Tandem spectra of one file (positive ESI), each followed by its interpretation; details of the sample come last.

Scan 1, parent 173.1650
69.0703; 2.49 | 71.0495; 7.89 [C4H7O+] | 86.0966; 100.00 [C5H12N+ (C4H9NO lost)] | 87.0998; 2.65 | 100.0758; 10.06 [C5H10NO+ (C4H11N lost)]
103.1231; 7.73 [C5H15N2+ (C4H6O lost)] | 156.1385; 40.80 [C9H18NO+ (NH3 lost)] | 157.1420; 2.14 | 173.1650; 48.34 [C9H21N2O+ precursor]
Assignment: Ion C9H21N2O+, likely [M+H]+ of C9H20N2O; structure open. Eluted at 0.5 min.
Chance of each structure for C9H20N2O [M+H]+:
  N-(5-aminopentyl)butanamide, CCCC(=O)NCCCCCN (in silico) 0.11
  N-(5-aminopentyl)-2-methylpropanamide, CC(C)C(=O)NCCCCCN 0.05
  other 0.84

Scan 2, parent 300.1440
93.0699; 3.06 | 121.0650; 100.00 [C8H9O+] | 122.0684; 3.26 | 144.0659; 5.89 [C6H10NO3+] | 150.0917; 10.08 [C9H12NO+]
162.0766; 10.69 [C6H12NO4+] | 264.1233; 9.55 [C14H18NO4+ (2 H2O lost)] | 282.1340; 95.26 [C14H20NO5+ (H2O lost)] | 283.1375; 7.99 | 300.1463; 8.51 [C14H22NO6+ precursor]
Assignment: Ion C14H22NO6+, likely [M+H]+ of C14H21NO6; structure open. Eluted at 0.4 min.
Chance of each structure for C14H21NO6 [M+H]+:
  Oc1ccc(CCNCC2(O)OCC(O)C(O)C2O)cc1 (in silico) 0.06
  OCC1OC(O)(CNCCc2ccc(O)cc2)C(O)C1O (in silico) 0.05
  other 0.89

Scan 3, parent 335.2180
81.0339; 2.27 | 82.0653; 2.01 | 84.0810; 66.60 [C5H10N+] | 86.0966; 13.81 [C5H12N+] | 95.0493; 2.24
98.0964; 2.66 | 100.0758; 3.43 | 110.0599; 4.63 [C6H8NO+] | 154.1229; 29.98 [C9H16NO+] | 156.1389; 7.64 [C9H18NO+]
164.1071; 13.28 [C10H14NO+] | 173.1647; 8.40 [C9H21N2O+] | 176.1071; 9.01 [C11H14NO+] | 181.1345; 2.69 | 194.1182; 3.49
202.1442; 2.74 | 250.9408; 2.03 | 251.1756; 100.00 [C14H23N2O2+ (CH8O4 lost)] | 252.1786; 7.92 | 263.1754; 5.30 [C15H23N2O2+ (H8O4 lost)]
275.1103; 2.06 | 281.1538; 3.18 | 281.1862; 17.63 [C15H25N2O3+ (3 H2O lost)] | 299.1972; 6.55 [C15H27N2O4+ (2 H2O lost)] | 317.2075; 16.94 [C15H29N2O5+ (H2O lost)]
335.2192; 12.89 [C15H31N2O6+ precursor]
Assignment: Ion C15H31N2O6+, likely [M+H]+ of C15H30N2O6; structure open. Eluted at 0.5 min.
Chance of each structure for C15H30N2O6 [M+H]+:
  CCCC(=O)NCCCCCNCC(=O)C(O)C(O)C(O)CO (in silico) 0.11
  other 0.89

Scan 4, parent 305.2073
81.0338; 6.19 [C5H5O+] | 84.0810; 9.05 [C5H10N+] | 86.0966; 16.97 [C5H12N+] | 96.0445; 3.56 | 100.0759; 2.93
121.0654; 2.59 | 156.1387; 9.12 [C9H18NO+] | 164.1073; 37.57 [C10H14NO+] | 165.1107; 2.20 | 173.1653; 8.50 [C9H21N2O+]
181.1335; 6.40 | 251.1758; 100.00 [C14H23N2O2+ (3 H2O lost)] | 252.1795; 6.51 | 269.1858; 2.04 | 305.2072; 7.95 [C14H29N2O5+ precursor]
Assignment: Ion formula probably C14H29N2O5+. Another ion of the same compound would help confirm this. Eluted at 0.5 min.

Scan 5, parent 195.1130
55.0548; 19.76 [C4H7+] | 58.0657; 8.91 [C3H8N+] | 59.0496; 1.87 | 83.0495; 9.95 [C5H7O+] | 84.9599; 1.53
94.0648; 3.76 [C6H8N+] | 95.0605; 74.76 [C5H7N2+] | 96.0445; 13.87 [C5H6NO+ (C5H9NO lost)] | 101.0599; 38.94 [C5H9O2+ (C5H6N2 lost)] | 107.0494; 1.68
121.0651; 8.72 [C8H9O+ (C2H6N2O lost)] | 125.0708; 2.30 | 135.0442; 26.12 [C8H7O2+ (C2H8N2 lost)] | 136.0473; 4.09 | 136.0760; 5.04 [C8H10NO+ (C2H5NO lost)]
148.0758; 2.63 | 149.0122; 3.63 | 154.9413; 1.72 | 158.0817; 1.96 | 172.9528; 5.64
176.1071; 2.05 | 177.1021; 4.10 [C10H13N2O+ (H2O lost)] | 178.0854; 4.63 | 185.0406; 2.36 | 190.9620; 3.51
195.1125; 100.00 [C10H15N2O2+ precursor]
Assignment: Ion formula C10H15N2O2+; adduct and structure open. Eluted at 0.4 min.

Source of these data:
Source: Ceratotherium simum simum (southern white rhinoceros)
Acquired on: Q Exactive
This injection: material: feces; health: healthy; method: C18 reverse phase, positive ESI, Q Exactive; extract: methanol-water (1:1); sex: female
Title: SD Zoo - Rhino fecal samples 2019
MassIVE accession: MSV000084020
